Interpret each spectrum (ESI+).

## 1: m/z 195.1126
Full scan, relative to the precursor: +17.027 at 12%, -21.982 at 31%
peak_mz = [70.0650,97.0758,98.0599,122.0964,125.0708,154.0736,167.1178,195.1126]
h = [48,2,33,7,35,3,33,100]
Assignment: The ion is C10H15N2O2+. tR 5.1 min. Energy setting: 50.

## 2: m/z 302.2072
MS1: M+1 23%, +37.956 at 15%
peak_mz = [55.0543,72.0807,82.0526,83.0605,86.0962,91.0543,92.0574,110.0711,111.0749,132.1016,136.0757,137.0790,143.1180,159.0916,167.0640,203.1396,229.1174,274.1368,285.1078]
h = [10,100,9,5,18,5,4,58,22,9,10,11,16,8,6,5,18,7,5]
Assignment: Assigned ions: 110.0711 C5H8N3+, 72.0807 C4H10N+. C14H28N3O4+; most likely C14H27N3O4 as [M+H]+. No structure assigned. Class: Polypeptides. tR 5.1 min. Energy setting: 50.
Candidates for C14H27N3O4 [M+H]+, with the chance of each: 0.22 Val-Ala-Ile, CCC(C)C(NC(=O)C(C)NC(=O)C(N)C(C)C)C(=O)O; 0.11 Val-Ala-Leu, CC(C)CC(NC(=O)C(C)NC(=O)C(N)C(C)C)C(=O)O; 0.67 none of these

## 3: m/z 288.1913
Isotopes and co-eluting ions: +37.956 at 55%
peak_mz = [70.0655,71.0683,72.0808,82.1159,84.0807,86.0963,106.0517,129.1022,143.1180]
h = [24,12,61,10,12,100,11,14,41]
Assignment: Fragments: 143.1180 C7H15N2O+, 86.0963 C5H12N+, 72.0808 C4H10N+, 70.0655 C4H8N+. C13H26N3O4+; most likely C13H25N3O4 as [M+H]+. No structure assigned. tR 5.1 min. Energy setting: 50.
Candidates for C13H25N3O4 [M+H]+, with the chance of each: 0.07 Gly-Ile-Val, CCC(C)C(NC(=O)CN)C(=O)NC(C(=O)O)C(C)C; 0.06 Gly-Val-Ile, CCC(C)C(NC(=O)C(NC(=O)CN)C(C)C)C(=O)O; 0.87 none of these

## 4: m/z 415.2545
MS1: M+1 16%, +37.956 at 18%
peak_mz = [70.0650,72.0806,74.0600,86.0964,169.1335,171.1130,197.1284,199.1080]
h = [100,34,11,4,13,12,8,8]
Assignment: C19H35N4O6+; most likely C19H34N4O6 as [M+H]+. No structure assigned. Class: Polypeptides. tR 5.1 min. Energy setting: 50.
Candidates for C19H34N4O6 [M+H]+, with the chance of each: 0.21 CC(C)C(NC(=O)C(NC(=O)C1CCCN1C(=O)C(N)C(C)O)C(C)C)C(=O)O (in silico); 0.79 none of these

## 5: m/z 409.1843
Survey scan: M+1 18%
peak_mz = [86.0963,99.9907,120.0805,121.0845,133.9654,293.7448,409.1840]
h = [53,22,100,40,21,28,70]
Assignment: C17H30KN4O5+; most likely C17H30N4O5 as [M+K]+. No structure assigned. Class: Polypeptides. This ion alone may not settle the call. tR 5.1 min. Energy setting: 50.

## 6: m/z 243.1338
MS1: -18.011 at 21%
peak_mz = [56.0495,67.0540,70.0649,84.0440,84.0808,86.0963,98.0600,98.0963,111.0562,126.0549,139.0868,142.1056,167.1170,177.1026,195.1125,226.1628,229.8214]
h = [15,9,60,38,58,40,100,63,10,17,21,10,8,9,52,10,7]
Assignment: The ion is C11H19N2O4+. May be an in-source fragment. tR 5.1 min. Energy setting: 50.

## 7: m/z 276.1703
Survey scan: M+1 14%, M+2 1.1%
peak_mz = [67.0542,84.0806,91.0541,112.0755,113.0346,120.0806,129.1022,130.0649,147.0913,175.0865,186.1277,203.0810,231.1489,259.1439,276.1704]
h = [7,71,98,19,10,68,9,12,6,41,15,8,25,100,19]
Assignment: C15H22N3O2+; most likely C15H21N3O2 as [M+H]+. No structure assigned. tR 5.1 min. Energy setting: 50.
Candidates for C15H21N3O2 [M+H]+, with the chance of each: 0.17 3-(4-aminobutyl)-6-benzylpiperazine-2,5-dione, NCCCCC1NC(=O)C(Cc2ccccc2)NC1=O; 0.05 CC(C)(N)CC1NC(=O)C(Cc2ccccc2)NC1=O (in silico); 0.78 none of these

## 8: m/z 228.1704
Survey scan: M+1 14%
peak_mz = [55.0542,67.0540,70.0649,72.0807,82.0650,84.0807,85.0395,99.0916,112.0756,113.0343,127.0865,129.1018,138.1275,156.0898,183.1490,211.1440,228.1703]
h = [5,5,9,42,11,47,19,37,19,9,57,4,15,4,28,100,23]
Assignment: Peaks explained: 211.1440 C11H19N2O2+, 127.0865 C6H11N2O+, 84.0807 C5H10N+, 72.0807 C4H10N+. The ion is C11H22N3O2+. Class: Carboxylic acids and derivatives. tR 5.1 min. Energy setting: 50.
Candidates for C11H21N3O2 [M+H]+, with the chance of each: 0.10 3-(4-aminobutyl)-6-propan-2-ylpiperazine-2,5-dione, CC(C)C1NC(=O)C(CCCCN)NC1=O (in silico); 0.90 none of these

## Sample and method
Organism: Escherichia coli
MS platform: Thermo Orbitrap Exploris 240
Time: 2 h
Dose: 4x MIC
Material: culture supernatant
Strain: clinical isolate
Data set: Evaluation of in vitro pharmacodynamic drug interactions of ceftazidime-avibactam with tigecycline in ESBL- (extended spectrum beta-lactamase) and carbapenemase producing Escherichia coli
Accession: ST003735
